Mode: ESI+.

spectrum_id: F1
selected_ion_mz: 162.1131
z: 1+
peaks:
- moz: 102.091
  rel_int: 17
  label: "C5H12NO+ (loss of C2H4O2)"
- moz: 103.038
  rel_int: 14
  label: "C4H7O3+ (loss of C3H9N)"
- moz: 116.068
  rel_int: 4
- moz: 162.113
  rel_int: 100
  label: "C7H16NO3+ (precursor)"
-> Ion formula C7H16NO3+; adduct and structure open. Class: Organonitrogen compounds. (p = 1.00). Observed at 0.5 min.

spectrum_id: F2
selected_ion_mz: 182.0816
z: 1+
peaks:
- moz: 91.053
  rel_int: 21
  label: "C7H7+ (loss of C2H5NO3)"
- moz: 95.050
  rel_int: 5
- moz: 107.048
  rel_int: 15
  label: "C7H7O+ (loss of C2H5NO2)"
- moz: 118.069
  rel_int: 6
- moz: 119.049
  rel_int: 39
  label: "C8H7O+ (loss of CH5NO2)"
- moz: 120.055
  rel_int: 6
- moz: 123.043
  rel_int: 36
  label: "C7H7O2+ (loss of C2H5NO)"
- moz: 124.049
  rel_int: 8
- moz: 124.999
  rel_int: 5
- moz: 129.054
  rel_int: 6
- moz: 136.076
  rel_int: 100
  label: "C8H10NO+ (loss of CH2O2)"
- moz: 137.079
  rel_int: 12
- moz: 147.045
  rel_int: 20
  label: "C9H7O2+ (loss of H2O + NH3)"
- moz: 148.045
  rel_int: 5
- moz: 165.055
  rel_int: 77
  label: "C9H9O3+ (loss of NH3)"
- moz: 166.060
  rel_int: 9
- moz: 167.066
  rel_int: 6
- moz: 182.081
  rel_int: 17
  label: "C9H12NO3+ (precursor)"
-> Level 2: Tyrosine | C9H11NO3 | [M+H]+ | NC(Cc1ccc(O)cc1)C(=O)O. Belongs to Carboxylic acids and derivatives. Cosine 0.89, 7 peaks. Observed at 0.5 min.

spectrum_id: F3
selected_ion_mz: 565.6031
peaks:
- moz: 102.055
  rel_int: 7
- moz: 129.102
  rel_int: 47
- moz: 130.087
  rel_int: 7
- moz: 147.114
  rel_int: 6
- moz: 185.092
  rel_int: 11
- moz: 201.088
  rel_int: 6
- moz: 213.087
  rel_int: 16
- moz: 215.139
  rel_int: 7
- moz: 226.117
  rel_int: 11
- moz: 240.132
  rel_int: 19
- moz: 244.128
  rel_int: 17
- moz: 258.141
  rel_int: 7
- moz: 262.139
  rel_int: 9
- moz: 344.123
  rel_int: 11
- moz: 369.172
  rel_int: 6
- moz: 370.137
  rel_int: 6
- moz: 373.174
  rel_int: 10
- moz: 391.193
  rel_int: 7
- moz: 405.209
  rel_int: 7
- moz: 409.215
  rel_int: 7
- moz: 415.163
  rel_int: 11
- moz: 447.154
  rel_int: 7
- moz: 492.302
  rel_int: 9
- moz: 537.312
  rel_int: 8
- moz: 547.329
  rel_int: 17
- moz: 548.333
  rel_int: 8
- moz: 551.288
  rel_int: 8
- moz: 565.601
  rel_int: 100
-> Unknown. Observed at 4.3 min.

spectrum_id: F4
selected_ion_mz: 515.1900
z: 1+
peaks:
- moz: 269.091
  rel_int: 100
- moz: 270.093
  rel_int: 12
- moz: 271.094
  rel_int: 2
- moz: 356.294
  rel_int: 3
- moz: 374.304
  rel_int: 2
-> Ion formula C26H28N4NaO6+; adduct and structure open. (p = 0.90). Observed at 4.4 min.

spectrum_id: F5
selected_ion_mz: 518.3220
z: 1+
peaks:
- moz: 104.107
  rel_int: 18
  label: "C5H14NO+"
- moz: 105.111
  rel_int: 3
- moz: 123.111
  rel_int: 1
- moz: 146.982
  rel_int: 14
  label: "C2H5NaO4P+"
- moz: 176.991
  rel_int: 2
  label: "C3H7NaO5P+"
- moz: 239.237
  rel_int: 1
  label: "C16H31O+"
- moz: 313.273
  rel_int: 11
  label: "C19H37O3+"
- moz: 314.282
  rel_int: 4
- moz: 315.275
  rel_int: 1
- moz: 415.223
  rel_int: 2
  label: "C19H37NaO6P+"
- moz: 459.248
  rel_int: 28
  label: "C21H41NaO7P+ (loss of C3H9N)"
- moz: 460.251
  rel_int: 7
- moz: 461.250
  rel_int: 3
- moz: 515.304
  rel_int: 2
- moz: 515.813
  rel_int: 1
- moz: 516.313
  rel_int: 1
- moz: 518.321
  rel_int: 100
  label: "C24H50NNaO7P+ (precursor)"
-> Ion formula C24H50NNaO7P+; adduct and structure open. (p = 1.00). Observed at 7.9 min.

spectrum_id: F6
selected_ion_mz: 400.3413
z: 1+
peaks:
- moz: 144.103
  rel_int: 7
  label: "C7H14NO2+"
- moz: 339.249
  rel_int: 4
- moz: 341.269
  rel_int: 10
  label: "C20H37O4+ (loss of C3H9N)"
- moz: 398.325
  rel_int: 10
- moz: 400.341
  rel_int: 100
  label: "C23H46NO4+ (precursor)"
-> Ion formula C23H46NO4+; adduct and structure open. (p = 0.99). Observed at 8.5 min.

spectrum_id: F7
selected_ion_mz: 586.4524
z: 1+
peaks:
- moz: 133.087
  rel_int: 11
  label: "C6H13O3+"
- moz: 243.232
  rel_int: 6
  label: "C15H31O2+"
- moz: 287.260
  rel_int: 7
  label: "C17H35O3+"
- moz: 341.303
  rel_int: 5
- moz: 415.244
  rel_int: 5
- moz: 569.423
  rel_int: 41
  label: "C29H61O10+ (loss of NH3)"
- moz: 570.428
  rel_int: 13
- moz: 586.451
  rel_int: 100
  label: "C29H64NO10+ (precursor)"
-> Likely formula C29H60O10 ([M+NH4]+, ion C29H64NO10+). (p = 0.96). Observed at 8.5 min.
Ranked candidates for C29H60O10 [M+NH4]+: CCCCCCCCCCCOCCOCCOCCOCCOCCOCCOCCOCCOCCO, p=43%; CC(C)CCCCCCCCOCCOCCOCCOCCOCCOCCOCCOCCOCCO (in silico), p=3%; other, p=54%

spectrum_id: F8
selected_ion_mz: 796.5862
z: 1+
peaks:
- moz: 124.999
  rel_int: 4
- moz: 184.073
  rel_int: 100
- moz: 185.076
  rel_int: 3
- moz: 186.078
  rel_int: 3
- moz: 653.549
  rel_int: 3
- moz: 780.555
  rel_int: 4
  label: "C44H79NO8P+ (loss of CH4)"
- moz: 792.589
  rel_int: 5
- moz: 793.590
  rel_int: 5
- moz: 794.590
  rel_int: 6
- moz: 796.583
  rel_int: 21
  label: "C45H83NO8P+ (precursor)"
-> Ion formula C45H83NO8P+; adduct and structure open. Class: Glycerophospholipids. (p = 0.99). Observed at 11.4 min.

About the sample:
Organism or sample type: Homo sapiens
Acquired on: maXis
Extract: ethyl acetate:methanol:water 2:2:1
Material: lung tissue
Clinical group: cystic fibrosis
Project: Cystic Fibrosis Human lung tissue
Accession: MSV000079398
